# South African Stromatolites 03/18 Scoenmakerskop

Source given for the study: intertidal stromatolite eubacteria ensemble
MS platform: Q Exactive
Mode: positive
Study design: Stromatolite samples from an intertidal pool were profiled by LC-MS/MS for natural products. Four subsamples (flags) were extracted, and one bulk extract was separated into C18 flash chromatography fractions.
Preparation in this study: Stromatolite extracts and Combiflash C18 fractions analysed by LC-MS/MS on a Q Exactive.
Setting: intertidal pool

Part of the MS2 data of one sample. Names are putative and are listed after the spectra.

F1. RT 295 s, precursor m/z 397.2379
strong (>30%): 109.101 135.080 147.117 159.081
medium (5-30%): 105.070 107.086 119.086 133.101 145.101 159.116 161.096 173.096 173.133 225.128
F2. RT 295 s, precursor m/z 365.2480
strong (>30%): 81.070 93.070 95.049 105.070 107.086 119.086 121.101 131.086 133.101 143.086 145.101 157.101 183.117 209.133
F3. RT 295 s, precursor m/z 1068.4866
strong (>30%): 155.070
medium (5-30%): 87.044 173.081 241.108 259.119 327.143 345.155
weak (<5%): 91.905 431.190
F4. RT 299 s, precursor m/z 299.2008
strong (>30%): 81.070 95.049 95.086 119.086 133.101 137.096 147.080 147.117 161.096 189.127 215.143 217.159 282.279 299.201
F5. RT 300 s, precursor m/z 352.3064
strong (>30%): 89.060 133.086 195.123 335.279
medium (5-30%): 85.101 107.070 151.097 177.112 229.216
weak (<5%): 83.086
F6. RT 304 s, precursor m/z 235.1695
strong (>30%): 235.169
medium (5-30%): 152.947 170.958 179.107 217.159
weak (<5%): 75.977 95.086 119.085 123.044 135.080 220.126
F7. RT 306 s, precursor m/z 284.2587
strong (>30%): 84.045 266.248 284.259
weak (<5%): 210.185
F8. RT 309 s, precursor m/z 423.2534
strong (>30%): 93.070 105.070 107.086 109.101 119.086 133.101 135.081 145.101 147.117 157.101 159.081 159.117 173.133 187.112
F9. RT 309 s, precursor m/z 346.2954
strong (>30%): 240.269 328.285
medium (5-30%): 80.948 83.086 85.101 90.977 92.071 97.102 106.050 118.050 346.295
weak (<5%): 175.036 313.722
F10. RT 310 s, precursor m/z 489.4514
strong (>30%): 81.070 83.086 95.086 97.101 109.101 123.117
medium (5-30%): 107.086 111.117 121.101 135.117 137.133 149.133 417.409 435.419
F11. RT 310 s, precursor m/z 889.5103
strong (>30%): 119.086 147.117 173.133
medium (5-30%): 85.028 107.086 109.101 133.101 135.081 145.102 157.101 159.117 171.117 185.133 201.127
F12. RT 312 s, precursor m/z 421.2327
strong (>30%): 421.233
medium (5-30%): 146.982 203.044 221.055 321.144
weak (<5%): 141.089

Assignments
F1 (397.2379): The ion is C25H33O4+. Likely class: Prenol lipids.
Fragment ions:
- 105.070 C8H9+
- 107.086 C8H11+
- 109.101 C8H13+
- 119.086 C9H11+
- 133.101 C10H13+
- 135.080 C9H11O+
- 145.101 C11H13+
- 147.117 C11H15+
- 159.081 C11H11O+
- 159.116 C12H15+
- 161.096 C11H13O+
- 173.096 C12H13O+
- 173.133 C13H17+
- 225.128 C16H17O+
F2 (365.2480): The ion is C25H33O2+.
Fragment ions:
- 81.070 C6H9+
- 93.070 C7H9+
- 95.049 C6H7O+
- 105.070 C8H9+
- 107.086 C8H11+
- 119.086 C9H11+
- 121.101 C9H13+
- 131.086 C10H11+
- 133.101 C10H13+
- 143.086 C11H11+
- 145.101 C11H13+
- 157.101 C12H13+
- 183.117 C14H15+
- 209.133 C16H17+
F3 (1068.4866): C48H78NO25+; most likely C48H74O25 as [M+NH4]+. No structure assigned. Likely class: Carboxylic acids and derivatives.
Fragment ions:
- 87.044 C4H7O2+
- 155.070 C8H11O3+
- 173.081 C8H13O4+
- 241.108 C12H17O5+
- 259.119 C12H19O6+
- 327.143 C16H23O7+
- 345.155 C16H25O8+
Chance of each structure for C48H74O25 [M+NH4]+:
- CC(O)CC(=O)OC(C)CC(=O)OC(C)CC(=O)OC(C)CC(=O)OC(C)CC(=O)OC(C)CC(=O)OC(C)CC(=O)OC(C)CC(=O)OC(C)CC(=O)OC(C)CC(=O)OC(C)CC(=O)OC(C)CC(=O)O (in silico) 21%
- other 79%
F4 (299.2008): The ion is C20H27O2+.
Fragment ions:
- 81.070 C6H9+
- 95.049 C6H7O+
- 95.086 C7H11+
- 119.086 C9H11+
- 133.101 C10H13+
- 137.096 C9H13O+
- 147.080 C10H11O+
- 147.117 C11H15+
- 161.096 C11H13O+
- 189.127 C13H17O+
- 215.143 C15H19O+ (C5H8O lost)
- 217.159 C15H21O+ (C5H6O lost)
- 299.201 C20H27O2+ (precursor)
F5 (352.3064): C18H42NO5+; most likely C18H38O5 as [M+NH4]+. No structure assigned. Likely class: Organooxygen compounds.
Fragment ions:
- 85.101 C6H13+
- 107.070 C4H11O3+
- 151.097 C6H15O4+
- 195.123 C8H19O5+
- 335.279 C18H39O5+ (NH3 lost)
Chance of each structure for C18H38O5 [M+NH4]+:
- 2-[2-[2-(2-decoxyethoxy)ethoxy]ethoxy]ethanol, CCCCCCCCCCOCCOCCOCCOCCO 37%
- 2-[2-[2-[2-(8-methylnonoxy)ethoxy]ethoxy]ethoxy]ethanol, CC(C)CCCCCCCOCCOCCOCCOCCO 5%
- other 58%
F6 (235.1695): The ion is C15H23O2+.
Fragment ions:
- 95.086 C7H11+
- 119.085 C9H11+
- 123.044 C7H7O2+
- 135.080 C9H11O+
- 179.107 C11H15O2+ (C4H8 lost)
- 217.159 C15H21O+ (H2O lost)
- 235.169 C15H23O2+ (precursor)
F7 (284.2587): C17H34NO2+; most likely C17H33NO2 as [M+H]+. No structure assigned.
Fragment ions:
- 84.045 C4H6NO+
- 210.185 C13H24NO+ (C4H10O lost)
- 266.248 C17H32NO+ (H2O lost)
- 284.259 C17H34NO2+ (precursor)
F8 (423.2534): Ion formula probably C27H35O4+.
Fragment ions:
- 93.070 C7H9+
- 105.070 C8H9+
- 107.086 C8H11+
- 109.101 C8H13+
- 119.086 C9H11+
- 133.101 C10H13+
- 135.081 C9H11O+
- 145.101 C11H13+
- 147.117 C11H15+
- 157.101 C12H13+
- 159.081 C11H11O+
- 159.117 C12H15+
- 173.133 C13H17+
- 187.112 C13H15O+
F9 (346.2954): C19H40NO4+; most likely C19H39NO4 as [M+H]+. No structure assigned.
Fragment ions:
- 83.086 C6H11+
- 85.101 C6H13+
- 92.071 C3H10NO2+
- 97.102 C7H13+
- 106.050 C3H8NO3+
- 118.050 C4H8NO3+
- 240.269 C16H34N+
- 328.285 C19H38NO3+ (H2O lost)
- 346.295 C19H40NO4+ (precursor)
F10 (489.4514): C29H61O5+; most likely C29H60O5 as [M+H]+. No structure assigned. Likely class: Fatty Acyls.
Fragment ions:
- 81.070 C6H9+
- 83.086 C6H11+
- 95.086 C7H11+
- 97.101 C7H13+
- 107.086 C8H11+
- 109.101 C8H13+
- 111.117 C8H15+
- 121.101 C9H13+
- 123.117 C9H15+
- 135.117 C10H15+
- 137.133 C10H17+
- 149.133 C11H17+
- 417.409 C29H53O+ (H8O4 lost)
- 435.419 C29H55O2+ (3 H2O lost)
F11 (889.5103): C52H73O12+; most likely C52H72O12 as [M+H]+. No structure assigned. Likely class: Prenol lipids.
Fragment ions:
- 85.028 C4H5O2+
- 107.086 C8H11+
- 109.101 C8H13+
- 119.086 C9H11+
- 133.101 C10H13+
- 135.081 C9H11O+
- 145.102 C11H13+
- 147.117 C11H15+
- 157.101 C12H13+
- 159.117 C12H15+
- 171.117 C13H15+
- 173.133 C13H17+
- 185.133 C14H17+
- 201.127 C14H17O+
Chance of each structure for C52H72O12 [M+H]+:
- astaxanthin dirhamnoside, CC(C=CC=C(C)C=CC1=C(C)C(=O)C(OC2OC(C)C(O)C(O)C2O)CC1(C)C)=CC=CC=C(C)C=CC=C(C)C=CC1=C(C)C(=O)C(OC2OC(C)C(O)C(O)C2O)CC1(C)C 19%
- other 81%
F12 (421.2327): C18H39NaO7P+; most likely C18H39O7P as [M+Na]+. No structure assigned. Likely class: Organic phosphoric acids and derivatives.
Fragment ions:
- 141.089 C6H14NaO2+
- 146.982 C2H5NaO4P+
- 203.044 C6H13NaO4P+
- 221.055 C6H15NaO5P+
- 321.144 C12H27NaO6P+
- 421.233 C18H39NaO7P+ (precursor)
Chance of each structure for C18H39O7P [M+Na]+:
- Tri(butoxyethyl)phosphate, CCCCOCCOP(=O)(OCCOCCCC)OCCOCCCC 14%
- other 86%
